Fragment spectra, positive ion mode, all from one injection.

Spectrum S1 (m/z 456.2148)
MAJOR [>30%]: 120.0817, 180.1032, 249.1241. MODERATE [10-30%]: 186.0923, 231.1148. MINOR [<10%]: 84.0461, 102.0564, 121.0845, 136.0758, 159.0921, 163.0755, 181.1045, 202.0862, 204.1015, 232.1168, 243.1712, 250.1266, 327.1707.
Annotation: Ion C24H30N3O6+, likely [M+H]+ of C24H29N3O6; structure open. Confidence 0.97. RT = 265 s.
Peak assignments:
  m/z 180.1032 C10H14NO2+
  m/z 186.0923 C12H12NO+
  m/z 204.1015 C12H14NO2+
  m/z 231.1148 C13H15N2O2+
  m/z 249.1241 C13H17N2O3+
Possible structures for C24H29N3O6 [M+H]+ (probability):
  0.21 COC(=O)C(Cc1ccccc1)NC(=O)C(Cc1ccccc1)NC(=O)C(N)CCC(=O)O (in silico)
  0.79 other

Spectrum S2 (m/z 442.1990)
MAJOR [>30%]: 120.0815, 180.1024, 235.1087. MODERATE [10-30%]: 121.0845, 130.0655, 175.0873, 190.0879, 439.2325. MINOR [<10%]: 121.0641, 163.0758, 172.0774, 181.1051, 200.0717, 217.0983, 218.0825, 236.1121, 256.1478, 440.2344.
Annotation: Ion C23H28N3O6+, likely [M+H]+ of C23H27N3O6; structure open. Class: Polypeptides. Confidence 0.95. RT = 266 s.
Peak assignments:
  m/z 130.0655 C9H8N+
  m/z 163.0758 C10H11O2+
  m/z 172.0774 C11H10NO+
  m/z 175.0873 C10H11N2O+
  m/z 180.1024 C10H14NO2+
  m/z 190.0879 C11H12NO2+
  m/z 217.0983 C12H13N2O2+
  m/z 218.0825 C12H12NO3+
  m/z 235.1087 C12H15N2O3+

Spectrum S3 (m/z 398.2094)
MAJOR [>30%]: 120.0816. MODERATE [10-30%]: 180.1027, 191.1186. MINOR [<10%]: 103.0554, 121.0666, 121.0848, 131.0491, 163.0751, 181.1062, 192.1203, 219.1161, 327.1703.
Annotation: Ion C22H28N3O4+, likely [M+H]+ of C22H27N3O4; structure open. Class: Polypeptides. Confidence 1.00. RT = 266 s.
Peak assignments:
  m/z 180.1027 C10H14NO2+
  m/z 191.1186 C11H15N2O+
Possible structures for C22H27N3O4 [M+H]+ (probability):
  0.16 COC(=O)C(Cc1ccccc1)NC(=O)C(Cc1ccccc1)NC(=O)C(C)N (in silico)
  0.05 COC(=O)C(Cc1ccccc1)NC(=O)C(C)NC(=O)C(N)Cc1ccccc1 (in silico)
  0.79 other

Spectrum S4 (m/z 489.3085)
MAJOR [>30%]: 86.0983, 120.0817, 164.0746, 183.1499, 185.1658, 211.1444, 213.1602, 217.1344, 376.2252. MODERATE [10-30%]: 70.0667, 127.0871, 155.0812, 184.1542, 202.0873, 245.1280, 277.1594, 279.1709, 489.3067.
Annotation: Ion C26H41N4O5+, likely [M+H]+ of C26H40N4O5; structure open. Class: Polypeptides. Confidence 0.91. RT = 268 s.
Peak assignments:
  m/z 127.0871 C6H11N2O+
  m/z 155.0812 C7H11N2O2+
  m/z 183.1499 C10H19N2O+
  m/z 185.1658 C10H21N2O+
  m/z 202.0873 C12H12NO2+
  m/z 211.1444 C11H19N2O2+
  m/z 213.1602 C11H21N2O2+
  m/z 217.1344 C13H17N2O+
  m/z 245.1280 C14H17N2O2+
  m/z 279.1709 C15H23N2O3+
  m/z 376.2252 C20H30N3O4+
  m/z 489.3067 precursor

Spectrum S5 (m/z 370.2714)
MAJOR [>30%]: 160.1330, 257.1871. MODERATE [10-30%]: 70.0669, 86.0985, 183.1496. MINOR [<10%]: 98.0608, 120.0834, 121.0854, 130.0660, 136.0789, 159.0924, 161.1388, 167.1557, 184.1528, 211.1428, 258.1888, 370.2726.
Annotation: Ion C19H36N3O4+, likely [M+H]+ of C19H35N3O4; structure open. Class: Carboxylic acids and derivatives. Confidence 0.99. RT = 269 s.
Peak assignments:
  m/z 160.1330 C8H18NO2+
  m/z 183.1496 C10H19N2O+
  m/z 257.1871 C13H25N2O3+
  m/z 370.2726 precursor

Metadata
Source given for the study: food metagenome
Acquired on: maXis
Food category: food_source_plant
Method: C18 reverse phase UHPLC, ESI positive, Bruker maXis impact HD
Setting: solid material, frozen
Material: Kiwi_fruit_raw
Extract: ethanol-water (19:1)
Dataset: GFOP - Food - Beverage - Data set 1
Accession: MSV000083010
